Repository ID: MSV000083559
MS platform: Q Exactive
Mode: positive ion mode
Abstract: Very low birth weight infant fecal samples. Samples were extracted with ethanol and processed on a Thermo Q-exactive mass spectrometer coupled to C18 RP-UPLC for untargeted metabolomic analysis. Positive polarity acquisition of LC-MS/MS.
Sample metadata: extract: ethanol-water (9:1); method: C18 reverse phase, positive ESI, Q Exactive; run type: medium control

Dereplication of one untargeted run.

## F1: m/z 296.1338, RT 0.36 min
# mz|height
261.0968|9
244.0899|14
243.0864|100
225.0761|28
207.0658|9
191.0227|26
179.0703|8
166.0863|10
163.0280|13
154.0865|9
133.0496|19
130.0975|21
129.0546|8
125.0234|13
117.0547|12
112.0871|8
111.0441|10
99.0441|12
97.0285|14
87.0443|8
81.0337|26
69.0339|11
C11H22NO8+; most likely C11H18O8 as [M+NH4]+. No structure assigned.

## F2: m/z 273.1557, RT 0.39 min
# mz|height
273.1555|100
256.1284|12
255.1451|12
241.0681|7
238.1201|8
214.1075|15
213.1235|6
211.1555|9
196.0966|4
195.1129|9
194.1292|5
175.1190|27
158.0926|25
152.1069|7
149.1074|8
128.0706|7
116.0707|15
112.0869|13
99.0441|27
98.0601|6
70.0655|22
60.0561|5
Level 3: related to the [M+H]+ ion of a known compound, CCC=CC(=O)NC(CCCNC(=N)N)C(=O)O, with +O (+15.9949 Da). (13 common, 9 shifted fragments) Likely C11H20N4O4, observed as [M+H]+. The link is tentative.

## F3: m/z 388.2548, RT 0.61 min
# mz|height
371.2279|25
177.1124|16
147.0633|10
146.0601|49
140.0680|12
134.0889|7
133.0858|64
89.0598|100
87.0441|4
Ion formula C16H38NO9+; adduct and structure open. Likely class: Organooxygen compounds.

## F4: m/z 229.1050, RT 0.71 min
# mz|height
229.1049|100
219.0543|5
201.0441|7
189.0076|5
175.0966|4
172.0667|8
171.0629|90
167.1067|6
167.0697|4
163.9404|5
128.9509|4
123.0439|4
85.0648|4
C9H18NaO5+; most likely C9H18O5 as [M+Na]+. No structure assigned.

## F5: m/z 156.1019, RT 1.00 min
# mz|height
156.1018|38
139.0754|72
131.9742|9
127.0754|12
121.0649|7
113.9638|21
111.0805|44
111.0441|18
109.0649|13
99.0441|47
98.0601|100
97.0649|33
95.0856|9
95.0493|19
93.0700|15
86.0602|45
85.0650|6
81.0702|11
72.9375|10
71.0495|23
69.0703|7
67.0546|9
C8H14NO2+; most likely C8H13NO2 as [M+H]+. No structure assigned.

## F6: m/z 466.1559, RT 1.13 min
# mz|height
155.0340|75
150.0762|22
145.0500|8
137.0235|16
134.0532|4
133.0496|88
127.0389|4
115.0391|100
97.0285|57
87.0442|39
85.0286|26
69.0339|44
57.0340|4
Ion formula C18H28NO13+; adduct and structure open.

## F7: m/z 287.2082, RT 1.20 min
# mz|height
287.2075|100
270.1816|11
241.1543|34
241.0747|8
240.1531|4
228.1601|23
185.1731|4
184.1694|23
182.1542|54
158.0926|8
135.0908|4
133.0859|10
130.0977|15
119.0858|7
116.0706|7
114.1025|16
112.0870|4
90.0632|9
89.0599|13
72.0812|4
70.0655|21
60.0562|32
Ion formula probably C13H27N4O3+.

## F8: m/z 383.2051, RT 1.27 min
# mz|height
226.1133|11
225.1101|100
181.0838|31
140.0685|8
Unknown.

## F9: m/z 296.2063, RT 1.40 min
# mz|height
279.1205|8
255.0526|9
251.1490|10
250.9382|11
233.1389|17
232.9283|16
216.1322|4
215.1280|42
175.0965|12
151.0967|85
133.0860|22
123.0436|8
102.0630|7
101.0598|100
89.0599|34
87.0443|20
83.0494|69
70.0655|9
C13H30NO6+; most likely C13H26O6 as [M+NH4]+. No structure assigned.

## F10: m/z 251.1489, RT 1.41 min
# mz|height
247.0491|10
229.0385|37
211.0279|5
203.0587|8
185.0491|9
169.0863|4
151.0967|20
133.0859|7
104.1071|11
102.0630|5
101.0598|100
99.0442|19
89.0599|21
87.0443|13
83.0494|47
C11H23O6+; most likely C11H22O6 as [M+H]+. No structure assigned.

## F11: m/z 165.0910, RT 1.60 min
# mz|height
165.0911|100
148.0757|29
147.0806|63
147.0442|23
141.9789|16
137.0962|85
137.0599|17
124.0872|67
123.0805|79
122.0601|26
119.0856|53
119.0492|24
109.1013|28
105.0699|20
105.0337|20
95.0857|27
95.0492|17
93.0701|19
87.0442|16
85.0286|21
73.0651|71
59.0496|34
Ion formula C10H13O2+; adduct and structure open.

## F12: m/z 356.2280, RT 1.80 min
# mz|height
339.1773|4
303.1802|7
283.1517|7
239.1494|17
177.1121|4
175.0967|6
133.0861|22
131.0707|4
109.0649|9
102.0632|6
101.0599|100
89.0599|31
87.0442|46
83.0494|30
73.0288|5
C15H34NO8+; most likely C15H30O8 as [M+NH4]+. No structure assigned.

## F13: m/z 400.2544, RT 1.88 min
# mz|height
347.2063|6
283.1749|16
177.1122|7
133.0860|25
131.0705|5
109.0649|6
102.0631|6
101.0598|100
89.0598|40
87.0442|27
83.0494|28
C17H38NO9+; most likely C17H34O9 as [M+NH4]+. No structure assigned.

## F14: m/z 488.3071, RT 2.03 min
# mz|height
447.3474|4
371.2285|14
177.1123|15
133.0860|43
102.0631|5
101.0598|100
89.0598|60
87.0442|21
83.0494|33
C21H46NO11+; most likely C21H42O11 as [M+NH4]+. No structure assigned.

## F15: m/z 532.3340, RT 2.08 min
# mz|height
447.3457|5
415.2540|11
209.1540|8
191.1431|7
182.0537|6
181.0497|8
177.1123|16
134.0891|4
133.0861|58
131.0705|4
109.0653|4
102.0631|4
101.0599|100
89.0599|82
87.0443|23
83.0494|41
C23H50NO12+; most likely C23H46O12 as [M+NH4]+. No structure assigned.

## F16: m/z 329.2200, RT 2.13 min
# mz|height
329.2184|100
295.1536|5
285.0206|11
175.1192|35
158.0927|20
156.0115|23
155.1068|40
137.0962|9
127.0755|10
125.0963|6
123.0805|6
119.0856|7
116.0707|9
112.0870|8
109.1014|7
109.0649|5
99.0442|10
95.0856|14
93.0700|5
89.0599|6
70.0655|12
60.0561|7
C15H29N4O4+; most likely C15H28N4O4 as [M+H]+. No structure assigned.

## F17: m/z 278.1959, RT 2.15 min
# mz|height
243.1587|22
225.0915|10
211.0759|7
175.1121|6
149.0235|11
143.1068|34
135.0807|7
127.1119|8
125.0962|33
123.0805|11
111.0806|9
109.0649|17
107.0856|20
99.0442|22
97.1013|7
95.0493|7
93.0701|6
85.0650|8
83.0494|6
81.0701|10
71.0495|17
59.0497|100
C13H28NO5+; most likely C13H24O5 as [M+NH4]+. No structure assigned.

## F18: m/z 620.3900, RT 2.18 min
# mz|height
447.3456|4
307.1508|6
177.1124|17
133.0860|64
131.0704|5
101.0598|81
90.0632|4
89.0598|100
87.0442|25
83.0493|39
C27H58NO14+; most likely C27H54O14 as [M+NH4]+. No structure assigned.
Candidates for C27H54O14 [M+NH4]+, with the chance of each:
  CCOC(=O)CCOCCOCCOCCOCCOCCOCCOCCOCCOCCOCCOCCO (0.51)
  CCC(=O)OCCOCCOCCOCCOCCOCCOCCOCCOCCOCCOCCOCCO (in silico) (0.03)
  not listed (0.46)

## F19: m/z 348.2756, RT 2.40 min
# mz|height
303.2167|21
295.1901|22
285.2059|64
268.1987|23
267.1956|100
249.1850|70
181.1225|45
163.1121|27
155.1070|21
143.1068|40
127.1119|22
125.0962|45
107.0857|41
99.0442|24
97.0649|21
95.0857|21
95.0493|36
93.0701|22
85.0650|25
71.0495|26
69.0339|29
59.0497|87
C18H38NO5+; most likely C18H34O5 as [M+NH4]+. No structure assigned.

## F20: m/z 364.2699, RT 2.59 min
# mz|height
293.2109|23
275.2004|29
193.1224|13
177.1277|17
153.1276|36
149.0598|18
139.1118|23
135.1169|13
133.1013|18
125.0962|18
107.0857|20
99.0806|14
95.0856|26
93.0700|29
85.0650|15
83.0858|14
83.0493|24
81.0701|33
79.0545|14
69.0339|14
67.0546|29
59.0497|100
C18H38NO6+; most likely C18H34O6 as [M+NH4]+. No structure assigned.
